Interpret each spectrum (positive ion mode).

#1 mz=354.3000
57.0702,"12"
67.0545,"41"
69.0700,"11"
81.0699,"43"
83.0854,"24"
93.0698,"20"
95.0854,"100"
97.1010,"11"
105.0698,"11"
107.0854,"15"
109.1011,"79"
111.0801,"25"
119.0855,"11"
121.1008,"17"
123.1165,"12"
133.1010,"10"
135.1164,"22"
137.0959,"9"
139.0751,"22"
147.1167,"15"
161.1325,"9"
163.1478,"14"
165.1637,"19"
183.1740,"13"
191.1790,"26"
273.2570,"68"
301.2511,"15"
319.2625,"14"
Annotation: The ion is C21H40NO3+. Retention 8.1 min.
Fragment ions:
57.0702 C4H9+
67.0545 C5H7+
69.0700 C5H9+
81.0699 C6H9+
83.0854 C6H11+
93.0698 C7H9+
95.0854 C7H11+
97.1010 C7H13+
105.0698 C8H9+
107.0854 C8H11+
109.1011 C8H13+
111.0801 C7H11O+
119.0855 C9H11+
121.1008 C9H13+
123.1165 C9H15+
133.1010 C10H13+
135.1164 C10H15+
137.0959 C9H13O+
139.0751 C8H11O2+
147.1167 C11H15+
161.1325 C12H17+
163.1478 C12H19+
165.1637 C12H21+
183.1740 C12H23O+
191.1790 C14H23+
273.2570 C20H33+ (loss of CH7NO3)
319.2625 C21H35O2+ (loss of H2O + NH3)

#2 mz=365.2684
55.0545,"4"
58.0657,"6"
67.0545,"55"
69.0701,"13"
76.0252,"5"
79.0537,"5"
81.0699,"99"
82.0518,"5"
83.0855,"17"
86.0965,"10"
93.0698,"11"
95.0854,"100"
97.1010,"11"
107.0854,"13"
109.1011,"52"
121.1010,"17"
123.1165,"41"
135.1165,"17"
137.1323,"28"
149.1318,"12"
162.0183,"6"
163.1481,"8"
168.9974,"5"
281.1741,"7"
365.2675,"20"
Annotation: Level 4: C22H37O4+. Retention 8.1 min.
Fragment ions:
55.0545 C4H7+
67.0545 C5H7+
69.0701 C5H9+
79.0537 C6H7+
81.0699 C6H9+
83.0855 C6H11+
93.0698 C7H9+
95.0854 C7H11+
97.1010 C7H13+
107.0854 C8H11+
109.1011 C8H13+
121.1010 C9H13+
123.1165 C9H15+
135.1165 C10H15+
137.1323 C10H17+
149.1318 C11H17+
163.1481 C12H19+
281.1741 C16H25O4+ (loss of C6H12)
365.2675 C22H37O4+ (precursor)

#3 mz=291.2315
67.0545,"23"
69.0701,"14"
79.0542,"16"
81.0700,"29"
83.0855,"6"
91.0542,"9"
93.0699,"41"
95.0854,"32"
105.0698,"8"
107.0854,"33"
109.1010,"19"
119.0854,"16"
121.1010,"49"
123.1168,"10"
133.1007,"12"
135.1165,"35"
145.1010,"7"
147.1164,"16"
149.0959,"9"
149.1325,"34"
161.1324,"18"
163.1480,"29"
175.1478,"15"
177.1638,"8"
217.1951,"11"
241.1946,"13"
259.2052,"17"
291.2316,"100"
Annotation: The ion is C19H31O2+. Likely class: Fatty Acyls. Retention 8.2 min.
Fragment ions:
67.0545 C5H7+
69.0701 C5H9+
79.0542 C6H7+
81.0700 C6H9+
83.0855 C6H11+
91.0542 C7H7+
93.0699 C7H9+
95.0854 C7H11+
105.0698 C8H9+
107.0854 C8H11+
109.1010 C8H13+
119.0854 C9H11+
121.1010 C9H13+
123.1168 C9H15+
133.1007 C10H13+
135.1165 C10H15+
145.1010 C11H13+
147.1164 C11H15+
149.0959 C10H13O+
149.1325 C11H17+
161.1324 C12H17+
163.1480 C12H19+
175.1478 C13H19+
177.1638 C13H21+
217.1951 C16H25+ (loss of C3H6O2)
241.1946 C18H25+ (loss of CH6O2)
259.2052 C18H27O+ (loss of CH4O)
291.2316 C19H31O2+ (precursor)

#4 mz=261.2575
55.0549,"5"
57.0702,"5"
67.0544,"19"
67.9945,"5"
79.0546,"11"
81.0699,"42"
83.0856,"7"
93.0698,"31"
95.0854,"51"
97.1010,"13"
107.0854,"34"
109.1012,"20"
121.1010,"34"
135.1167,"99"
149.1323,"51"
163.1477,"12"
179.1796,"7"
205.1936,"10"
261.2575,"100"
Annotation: The ion is C19H33+. Retention 8.2 min.
Fragment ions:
55.0549 C4H7+
57.0702 C4H9+
67.0544 C5H7+
79.0546 C6H7+
81.0699 C6H9+
83.0856 C6H11+
93.0698 C7H9+
95.0854 C7H11+
97.1010 C7H13+
107.0854 C8H11+
109.1012 C8H13+
121.1010 C9H13+
135.1167 C10H15+
149.1323 C11H17+
163.1477 C12H19+ (loss of C7H14)
179.1796 C13H23+ (loss of C6H10)
261.2575 C19H33+ (precursor)

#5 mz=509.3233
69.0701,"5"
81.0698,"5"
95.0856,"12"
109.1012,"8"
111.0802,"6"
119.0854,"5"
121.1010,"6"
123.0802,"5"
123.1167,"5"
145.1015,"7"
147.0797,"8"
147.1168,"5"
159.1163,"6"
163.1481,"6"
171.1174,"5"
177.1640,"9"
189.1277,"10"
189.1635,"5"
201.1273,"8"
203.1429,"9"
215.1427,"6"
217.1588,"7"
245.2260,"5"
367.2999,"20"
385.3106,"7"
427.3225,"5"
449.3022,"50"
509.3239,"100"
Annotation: Likely formula C30H46O5 ([M+Na]+, ion C30H46NaO5+). Retention 8.2 min.
Fragment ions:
69.0701 C5H9+
81.0698 C6H9+
95.0856 C7H11+
109.1012 C8H13+
111.0802 C7H11O+
119.0854 C9H11+
121.1010 C9H13+
123.0802 C8H11O+
123.1167 C9H15+
145.1015 C11H13+
147.0797 C10H11O+
147.1168 C11H15+
159.1163 C12H15+
163.1481 C12H19+
171.1174 C13H15+
177.1640 C13H21+
189.1277 C13H17O+
189.1635 C14H21+
201.1273 C14H17O+
203.1429 C14H19O+
215.1427 C15H19O+
217.1588 C15H21O+
245.2260 C18H29+
367.2999 C26H39O+
385.3106 C26H41O2+
449.3022 C28H42NaO3+ (loss of C2H4O2)
509.3239 C30H46NaO5+ (precursor)

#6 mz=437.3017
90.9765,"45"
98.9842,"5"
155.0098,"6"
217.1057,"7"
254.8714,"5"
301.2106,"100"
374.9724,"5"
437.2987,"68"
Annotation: Unassigned. Retention 8.3 min.

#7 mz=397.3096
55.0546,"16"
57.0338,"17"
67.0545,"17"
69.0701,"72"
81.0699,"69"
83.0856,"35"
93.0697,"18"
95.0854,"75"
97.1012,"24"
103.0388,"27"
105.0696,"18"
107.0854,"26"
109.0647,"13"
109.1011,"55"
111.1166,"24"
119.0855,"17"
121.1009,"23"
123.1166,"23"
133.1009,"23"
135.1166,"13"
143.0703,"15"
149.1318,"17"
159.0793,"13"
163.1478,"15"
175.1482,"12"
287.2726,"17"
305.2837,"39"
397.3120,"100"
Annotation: Unknown. Retention 8.3 min.

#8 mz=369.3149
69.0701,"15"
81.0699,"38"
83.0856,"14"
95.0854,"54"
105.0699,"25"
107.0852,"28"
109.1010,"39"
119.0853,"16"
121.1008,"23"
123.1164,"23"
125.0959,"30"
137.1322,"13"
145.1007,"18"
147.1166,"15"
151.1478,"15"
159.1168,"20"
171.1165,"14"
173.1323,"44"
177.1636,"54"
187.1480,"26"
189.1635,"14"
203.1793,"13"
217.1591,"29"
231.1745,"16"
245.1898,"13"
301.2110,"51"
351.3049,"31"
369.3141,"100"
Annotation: The ion is C26H41O+. Retention 8.3 min.
Fragment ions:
69.0701 C5H9+
81.0699 C6H9+
83.0856 C6H11+
95.0854 C7H11+
105.0699 C8H9+
107.0852 C8H11+
109.1010 C8H13+
119.0853 C9H11+
121.1008 C9H13+
123.1164 C9H15+
125.0959 C8H13O+
137.1322 C10H17+
145.1007 C11H13+
147.1166 C11H15+
151.1478 C11H19+
159.1168 C12H15+
171.1165 C13H15+
173.1323 C13H17+
177.1636 C13H21+
187.1480 C14H19+
189.1635 C14H21+
203.1793 C15H23+
217.1591 C15H21O+
231.1745 C16H23O+
245.1898 C17H25O+
351.3049 C26H39+ (loss of H2O)
369.3141 C26H41O+ (precursor)

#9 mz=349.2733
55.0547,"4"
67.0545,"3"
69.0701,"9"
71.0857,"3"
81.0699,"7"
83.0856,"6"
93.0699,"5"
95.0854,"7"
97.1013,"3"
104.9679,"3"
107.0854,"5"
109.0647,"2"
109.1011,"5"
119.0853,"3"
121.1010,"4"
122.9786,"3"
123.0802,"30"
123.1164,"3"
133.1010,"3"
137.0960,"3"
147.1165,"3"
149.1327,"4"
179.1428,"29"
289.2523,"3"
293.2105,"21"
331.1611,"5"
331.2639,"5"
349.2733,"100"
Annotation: The ion is C22H37O3+. Retention 8.4 min.
Fragment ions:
55.0547 C4H7+
67.0545 C5H7+
69.0701 C5H9+
71.0857 C5H11+
81.0699 C6H9+
83.0856 C6H11+
93.0699 C7H9+
95.0854 C7H11+
97.1013 C7H13+
107.0854 C8H11+
109.0647 C7H9O+
109.1011 C8H13+
119.0853 C9H11+
121.1010 C9H13+
123.0802 C8H11O+
123.1164 C9H15+
133.1010 C10H13+
137.0960 C9H13O+
147.1165 C11H15+
149.1327 C11H17+
179.1428 C12H19O+
289.2523 C20H33O+ (loss of C2H4O2)
293.2105 C18H29O3+ (loss of C4H8)
349.2733 C22H37O3+ (precursor)
Chance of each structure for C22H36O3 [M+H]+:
12,15-Epoxy-13,14-dimethyleicosa-10,12,14-trienoic acid, CCCCCc1oc(C=CCCCCCCCCC(=O)O)c(C)c1C (0.42)
none of these (0.58)

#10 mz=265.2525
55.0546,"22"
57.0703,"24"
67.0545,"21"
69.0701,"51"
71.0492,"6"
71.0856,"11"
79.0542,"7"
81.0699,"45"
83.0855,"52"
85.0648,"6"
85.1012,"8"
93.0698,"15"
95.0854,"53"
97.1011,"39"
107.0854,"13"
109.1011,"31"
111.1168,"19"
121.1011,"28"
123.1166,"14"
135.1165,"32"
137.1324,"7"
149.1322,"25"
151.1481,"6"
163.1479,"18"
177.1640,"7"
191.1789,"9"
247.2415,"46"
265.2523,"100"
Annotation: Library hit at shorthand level: FA 18:1 | C18H34O2 | [M+H-H2O]+. Belongs to fatty acid. Retention 8.4 min.
Fragment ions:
55.0546 C4H7+
57.0703 C4H9+
67.0545 C5H7+
69.0701 C5H9+
71.0492 C4H7O+
71.0856 C5H11+
79.0542 C6H7+
81.0699 C6H9+
83.0855 C6H11+
85.0648 C5H9O+
85.1012 C6H13+
93.0698 C7H9+
95.0854 C7H11+
97.1011 C7H13+
107.0854 C8H11+
109.1011 C8H13+
111.1168 C8H15+
121.1011 C9H13+
123.1166 C9H15+
135.1165 C10H15+
137.1324 C10H17+
149.1322 C11H17+
151.1481 C11H19+
163.1479 C12H19+
177.1640 C13H21+ (loss of C5H12O)
191.1789 C14H23+ (loss of C4H10O)
247.2415 C18H31+ (loss of H2O)
265.2523 C18H33O+ (precursor)

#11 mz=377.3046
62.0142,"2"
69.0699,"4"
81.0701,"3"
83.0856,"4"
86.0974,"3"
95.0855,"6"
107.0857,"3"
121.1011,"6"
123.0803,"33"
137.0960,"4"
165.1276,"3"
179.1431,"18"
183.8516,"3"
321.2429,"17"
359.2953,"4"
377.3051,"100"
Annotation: The ion is C24H41O3+. Retention 8.6 min.
Fragment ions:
69.0699 C5H9+
81.0701 C6H9+
83.0856 C6H11+
95.0855 C7H11+
107.0857 C8H11+
121.1011 C9H13+
123.0803 C8H11O+
137.0960 C9H13O+
165.1276 C11H17O+
179.1431 C12H19O+
321.2429 C20H33O3+ (loss of C4H8)
377.3051 C24H41O3+ (precursor)

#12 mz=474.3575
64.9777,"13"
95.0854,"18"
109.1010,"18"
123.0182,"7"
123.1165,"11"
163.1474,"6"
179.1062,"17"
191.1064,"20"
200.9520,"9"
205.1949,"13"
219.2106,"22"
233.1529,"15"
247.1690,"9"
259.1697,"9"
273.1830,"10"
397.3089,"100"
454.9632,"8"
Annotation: The ion is C29H48NO4+. Likely class: Prenol lipids. Retention 8.6 min.
Fragment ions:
95.0854 C7H11+
109.1010 C8H13+
123.1165 C9H15+
163.1474 C12H19+
179.1062 C11H15O2+
191.1064 C12H15O2+
205.1949 C15H25+
219.2106 C16H27+
233.1529 C15H21O2+
247.1690 C16H23O2+
259.1697 C17H23O2+
397.3089 C27H41O2+ (loss of C2H7NO2)

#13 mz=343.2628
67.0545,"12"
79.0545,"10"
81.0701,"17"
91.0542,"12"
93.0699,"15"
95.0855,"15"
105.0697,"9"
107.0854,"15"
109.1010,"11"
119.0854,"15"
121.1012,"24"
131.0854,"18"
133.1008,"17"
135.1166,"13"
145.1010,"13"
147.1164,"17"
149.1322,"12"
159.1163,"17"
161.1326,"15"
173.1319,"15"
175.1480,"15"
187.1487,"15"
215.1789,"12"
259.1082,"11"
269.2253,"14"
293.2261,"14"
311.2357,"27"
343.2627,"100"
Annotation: The ion is C23H35O2+. Likely class: Fatty Acyls. Retention 8.6 min.
Fragment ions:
67.0545 C5H7+
79.0545 C6H7+
81.0701 C6H9+
91.0542 C7H7+
93.0699 C7H9+
95.0855 C7H11+
105.0697 C8H9+
107.0854 C8H11+
109.1010 C8H13+
119.0854 C9H11+
121.1012 C9H13+
131.0854 C10H11+
133.1008 C10H13+
135.1166 C10H15+
145.1010 C11H13+
147.1164 C11H15+
149.1322 C11H17+
159.1163 C12H15+
161.1326 C12H17+
173.1319 C13H17+
175.1480 C13H19+
187.1487 C14H19+
215.1789 C16H23+
269.2253 C20H29+ (loss of C3H6O2)
293.2261 C22H29+ (loss of CH6O2)
311.2357 C22H31O+ (loss of CH4O)
343.2627 C23H35O2+ (precursor)

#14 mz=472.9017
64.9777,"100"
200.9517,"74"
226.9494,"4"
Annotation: No confident match or formula. Retention 8.6 min.

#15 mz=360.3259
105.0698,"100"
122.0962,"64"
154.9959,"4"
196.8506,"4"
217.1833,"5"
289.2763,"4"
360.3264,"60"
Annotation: Likely formula C24H41NO ([M+H]+, ion C24H42NO+). Likely class: Fatty Acyls. Retention 8.8 min.
Fragment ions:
105.0698 C8H9+
122.0962 C8H12N+
360.3264 C24H42NO+ (precursor)
Chance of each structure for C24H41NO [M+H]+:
C16 0 N-Acyl 2-phenylethylamine, CCCCCCCCCCCCCCCC(=O)NCCc1ccccc1 (0.30)
none of these (0.70)

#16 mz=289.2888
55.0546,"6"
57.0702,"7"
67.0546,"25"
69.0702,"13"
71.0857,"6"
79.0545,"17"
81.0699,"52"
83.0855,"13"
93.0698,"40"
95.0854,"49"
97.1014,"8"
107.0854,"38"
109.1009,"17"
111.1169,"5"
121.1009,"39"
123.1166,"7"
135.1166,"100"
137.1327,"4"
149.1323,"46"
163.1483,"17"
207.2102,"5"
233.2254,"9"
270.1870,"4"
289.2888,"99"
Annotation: The ion is C21H37+. Retention 8.8 min.
Fragment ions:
55.0546 C4H7+
57.0702 C4H9+
67.0546 C5H7+
69.0702 C5H9+
71.0857 C5H11+
79.0545 C6H7+
81.0699 C6H9+
83.0855 C6H11+
93.0698 C7H9+
95.0854 C7H11+
97.1014 C7H13+
107.0854 C8H11+
109.1009 C8H13+
111.1169 C8H15+
121.1009 C9H13+
123.1166 C9H15+
135.1166 C10H15+
137.1327 C10H17+
149.1323 C11H17+
163.1483 C12H19+
207.2102 C15H27+ (loss of C6H10)
233.2254 C17H29+ (loss of C4H8)
289.2888 C21H37+ (precursor)

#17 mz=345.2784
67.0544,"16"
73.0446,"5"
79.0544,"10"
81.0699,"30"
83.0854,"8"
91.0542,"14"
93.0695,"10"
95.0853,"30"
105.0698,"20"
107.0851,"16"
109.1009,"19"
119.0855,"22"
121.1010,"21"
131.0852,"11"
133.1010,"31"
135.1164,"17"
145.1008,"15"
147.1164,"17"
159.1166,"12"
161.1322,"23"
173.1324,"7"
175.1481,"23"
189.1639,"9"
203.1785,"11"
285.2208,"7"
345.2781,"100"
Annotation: The ion is C23H37O2+. Retention 8.8 min.
Fragment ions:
67.0544 C5H7+
79.0544 C6H7+
81.0699 C6H9+
83.0854 C6H11+
91.0542 C7H7+
93.0695 C7H9+
95.0853 C7H11+
105.0698 C8H9+
107.0851 C8H11+
109.1009 C8H13+
119.0855 C9H11+
121.1010 C9H13+
131.0852 C10H11+
133.1010 C10H13+
135.1164 C10H15+
145.1008 C11H13+
147.1164 C11H15+
159.1166 C12H15+
161.1322 C12H17+
173.1324 C13H17+
175.1481 C13H19+
189.1639 C14H21+
203.1785 C15H23+
285.2208 C20H29O+ (loss of C3H8O)
345.2781 C23H37O2+ (precursor)

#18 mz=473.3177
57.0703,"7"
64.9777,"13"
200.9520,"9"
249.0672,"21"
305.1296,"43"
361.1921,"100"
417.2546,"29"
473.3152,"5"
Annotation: Likely formula C29H45O3P ([M+H]+, ion C29H46O3P+). Likely class: Benzene and substituted derivatives. Retention 9.1 min.
Fragment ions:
57.0703 C4H9+
249.0672 C13H14O3P+
305.1296 C17H22O3P+
361.1921 C21H30O3P+
417.2546 C25H38O3P+ (loss of C4H8)
473.3152 C29H46O3P+ (precursor)
Chance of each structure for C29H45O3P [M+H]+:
CC(C)(C)c1ccc(OP(C)(=O)Oc2ccc(C(C)(C)C)cc2C(C)(C)C)c(C(C)(C)C)c1 (0.25)
bis(2,4-ditert-butylphenyl) methyl phosphite, COP(Oc1ccc(C(C)(C)C)cc1C(C)(C)C)Oc1ccc(C(C)(C)C)cc1C(C)(C)C (0.14)
Cc1cc(C(C)(C)C)c(OP(O)Oc2ccc(C(C)(C)C)cc2C(C)(C)C)c(C(C)(C)C)c1 (0.11)
none of these (0.50)

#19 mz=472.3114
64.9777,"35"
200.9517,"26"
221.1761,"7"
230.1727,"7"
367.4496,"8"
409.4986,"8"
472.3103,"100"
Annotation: Unassigned. Retention 9.4 min.

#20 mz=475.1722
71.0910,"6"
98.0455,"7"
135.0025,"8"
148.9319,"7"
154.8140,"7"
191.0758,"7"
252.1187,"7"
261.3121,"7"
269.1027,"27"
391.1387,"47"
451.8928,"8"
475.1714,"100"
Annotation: No confident match or formula. Retention 10.9 min.

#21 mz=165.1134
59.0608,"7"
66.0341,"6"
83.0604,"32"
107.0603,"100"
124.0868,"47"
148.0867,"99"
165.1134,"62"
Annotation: The ion is C8H13N4+. Retention 11.8 min.
Fragment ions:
59.0608 C2H7N2+
66.0341 C4H4N+ (loss of C4H9N3)
83.0604 C4H7N2+ (loss of C4H6N2)
107.0603 C6H7N2+ (loss of C2H6N2)
124.0868 C6H10N3+ (loss of C2H3N)
148.0867 C8H10N3+ (loss of NH3)
165.1134 C8H13N4+ (precursor)

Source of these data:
Source given for the study: environmental samples
MS platform: Q Exactive
Preparation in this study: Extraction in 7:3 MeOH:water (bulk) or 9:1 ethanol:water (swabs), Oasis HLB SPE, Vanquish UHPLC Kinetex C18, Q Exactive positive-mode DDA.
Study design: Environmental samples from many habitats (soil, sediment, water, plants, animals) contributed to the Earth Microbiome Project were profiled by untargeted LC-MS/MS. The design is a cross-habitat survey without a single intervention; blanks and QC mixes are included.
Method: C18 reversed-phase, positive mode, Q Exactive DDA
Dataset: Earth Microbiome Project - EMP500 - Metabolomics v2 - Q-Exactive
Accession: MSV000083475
